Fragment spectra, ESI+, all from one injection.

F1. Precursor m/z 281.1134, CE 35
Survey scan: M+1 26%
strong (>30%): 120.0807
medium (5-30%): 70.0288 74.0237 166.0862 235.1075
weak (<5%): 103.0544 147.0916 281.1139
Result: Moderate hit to Asp-Phe, NC(CC(=O)O)C(O)=NC(Cc1ccccc1)C(=O)O; C13H16N2O5 as [M+H]+. The formula is firmer than the structure. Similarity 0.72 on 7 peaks. Retention time: 4.8 min.
Peaks:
- 70.0288: C3H4NO+
- 103.0544: C8H7+
- 120.0807: C8H10N+
- 166.0862: C9H12NO2+
- 235.1075: C12H15N2O3+ (loss of CH2O2)
- 281.1139: C13H17N2O5+ precursor

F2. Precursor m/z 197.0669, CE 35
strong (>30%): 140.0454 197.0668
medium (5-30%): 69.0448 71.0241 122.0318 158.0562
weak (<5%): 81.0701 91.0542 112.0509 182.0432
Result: Level 2: 1,7-dimethyluric acid | C7H8N4O3 | [M+H]+ | Cn1c(=O)[nH]c2[nH]c(=O)n(C)c2c1=O. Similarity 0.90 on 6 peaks. Retention time: 4.8 min.
Peaks:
- 69.0448: C3H5N2+
- 71.0241: C2H3N2O+
- 112.0509: C4H6N3O+ (loss of C3H3NO2)
- 140.0454: C5H6N3O2+ (loss of C2H3NO)
- 158.0562: C5H8N3O3+ (loss of C2HN)
- 197.0668: C7H9N4O3+ precursor

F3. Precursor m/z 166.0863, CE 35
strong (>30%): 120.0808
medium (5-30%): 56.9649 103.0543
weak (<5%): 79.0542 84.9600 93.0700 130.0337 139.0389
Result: [M+H]+, C9H11NO2, NC(Cc1ccccc1)C(=O)O, Phenylalanine [level 2]. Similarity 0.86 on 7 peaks. Retention time: 5.0 min.
Peaks:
- 79.0542: C6H7+ (piece *c1ccccc1)
- 93.0700: C7H9+ (piece *Cc1ccccc1)
- 103.0543: C8H7+ (loss of CH5NO2)
- 120.0808: C8H10N+ phenylalanine immonium

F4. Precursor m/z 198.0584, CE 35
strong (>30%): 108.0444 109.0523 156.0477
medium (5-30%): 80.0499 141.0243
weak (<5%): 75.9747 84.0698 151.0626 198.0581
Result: The ion is C9H12NO2S+. Retention time: 5.0 min.
Peaks:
- 80.0499: C5H6N+
- 108.0444: C6H6NO+ (loss of C3H6OS)
- 109.0523: C6H7NO+•
- 156.0477: C7H10NOS+ (loss of C2H2O)
- 198.0581: C9H12NO2S+ precursor

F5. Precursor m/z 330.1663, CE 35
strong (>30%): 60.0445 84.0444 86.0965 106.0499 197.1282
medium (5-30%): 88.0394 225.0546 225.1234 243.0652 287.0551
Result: The ion is C14H24N3O6+. Class: Carboxylic acids and derivatives. Retention time: 5.0 min.
Candidates, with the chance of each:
- Glu-Leu-Ser, CC(C)CC(NC(=O)C(N)CCC(=O)O)C(=O)NC(CO)C(=O)O as [M+H-H2O]+, p=12%
- CC(C)CC(NC(=O)C1CCC(=O)N1)C(=O)NC(CO)C(=O)O as [M+H]+ (in silico), p=7%
- Glu-Ile-Ser, CCC(C)C(NC(=O)C(N)CCC(=O)O)C(=O)NC(CO)C(=O)O as [M+H-H2O]+, p=4%
- none of these, p=77%
Peaks:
- 60.0445: C2H6NO+
- 84.0444: C4H6NO+
- 86.0965: C5H12N+
- 88.0394: C3H6NO2+
- 106.0499: C3H8NO3+
- 197.1282: C10H17N2O2+
- 225.1234: C11H17N2O3+

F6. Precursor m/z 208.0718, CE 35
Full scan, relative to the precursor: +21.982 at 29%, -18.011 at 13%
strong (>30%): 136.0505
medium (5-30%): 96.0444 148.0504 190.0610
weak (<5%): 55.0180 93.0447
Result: C9H10N3O3+; most likely C9H9N3O3 as [M+H]+. No structure assigned. Retention time: 5.2 min.
Candidates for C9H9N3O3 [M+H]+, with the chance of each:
- triazolopropionic acid, O=C(O)CCn1nc2ccccn2c1=O, p=45%
- none of these, p=55%
Peaks:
- 55.0180: C3H3O+
- 93.0447: C5H5N2+
- 96.0444: C5H6NO+
- 136.0505: C6H6N3O+ (loss of C3H4O2)
- 148.0504: C7H6N3O+ (loss of C2H4O2)
- 190.0610: C9H8N3O2+ (loss of H2O)

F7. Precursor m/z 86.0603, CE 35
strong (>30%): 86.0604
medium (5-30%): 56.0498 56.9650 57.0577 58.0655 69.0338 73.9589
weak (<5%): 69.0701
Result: C4H8NO+; most likely C4H7NO as [M+H]+. No structure assigned. Retention time: 5.3 min.
Peaks:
- 56.0498: C3H6N+ (loss of CH2O)
- 58.0655: C3H8N+ (loss of CO)
- 69.0338: C4H5O+ (loss of NH3)
- 86.0604: C4H8NO+ precursor

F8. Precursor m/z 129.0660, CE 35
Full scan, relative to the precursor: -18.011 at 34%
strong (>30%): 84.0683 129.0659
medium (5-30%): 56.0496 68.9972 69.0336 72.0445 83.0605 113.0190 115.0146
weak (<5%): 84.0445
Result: The ion is C5H9N2O2+. Retention time: 5.3 min.
Peaks:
- 56.0496: C3H6N+ (loss of C2H3NO2)
- 68.9972: C3HO2+ (loss of C2H8N2)
- 69.0336: C4H5O+ (loss of CH4N2O)
- 72.0445: C3H6NO+ (loss of C2H3NO)
- 83.0605: C4H7N2+ (loss of CH2O2)
- 84.0445: C4H6NO+ (loss of CH3NO)
- 129.0659: C5H9N2O2+ precursor

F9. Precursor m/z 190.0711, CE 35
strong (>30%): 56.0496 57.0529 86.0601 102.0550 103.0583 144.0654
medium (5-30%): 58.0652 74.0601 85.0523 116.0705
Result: The ion is C7H12NO5+. Retention time: 5.3 min.
Peaks:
- 56.0496: C3H6N+
- 58.0652: C3H8N+
- 74.0601: C3H8NO+
- 86.0601: C4H8NO+
- 102.0550: C4H8NO2+ (loss of C3H4O3)
- 116.0705: C5H10NO2+ (loss of C2H2O3)
- 144.0654: C6H10NO3+ (loss of CH2O2)

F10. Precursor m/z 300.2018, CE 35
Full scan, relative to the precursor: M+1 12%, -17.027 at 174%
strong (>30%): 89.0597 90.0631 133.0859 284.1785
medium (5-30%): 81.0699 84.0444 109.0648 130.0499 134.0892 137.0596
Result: The ion is C12H30NO7+. Class: Organooxygen compounds. Retention time: 5.4 min.
Peaks:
- 81.0699: C6H9+
- 89.0597: C4H9O2+
- 109.0648: C7H9O+
- 133.0859: C6H13O3+
- 137.0596: C8H9O2+

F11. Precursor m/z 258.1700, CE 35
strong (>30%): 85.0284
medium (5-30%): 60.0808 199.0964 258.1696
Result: acylcarnitine; CAR 6:1; C13H23NO4; [M+H]+. Double-bond position and branching are not determined. Retention time: 5.4 min.
Peaks:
- 60.0808: C3H10N+
- 85.0284: C4H5O2+
- 199.0964: C10H15O4+ (loss of C3H9N)
- 258.1696: C13H24NO4+ precursor

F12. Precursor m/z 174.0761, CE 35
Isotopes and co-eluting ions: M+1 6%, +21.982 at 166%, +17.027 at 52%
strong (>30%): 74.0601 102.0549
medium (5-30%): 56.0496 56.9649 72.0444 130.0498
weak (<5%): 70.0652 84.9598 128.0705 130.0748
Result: The ion is C7H12NO4+. Retention time: 5.5 min.
Peaks:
- 56.0496: C3H6N+
- 70.0652: C4H8N+
- 72.0444: C3H6NO+
- 74.0601: C3H8NO+
- 102.0549: C4H8NO2+ (loss of C3H4O2)
- 128.0705: C6H10NO2+ (loss of CH2O2)
- 130.0498: C5H8NO3+ (loss of C2H4O)

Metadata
Instrument: Thermo Orbitrap ID-X tribrid
Run type: pooled QC
This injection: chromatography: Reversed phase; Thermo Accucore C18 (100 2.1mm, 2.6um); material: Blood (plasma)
Dataset: Metabolomics of COVID patients
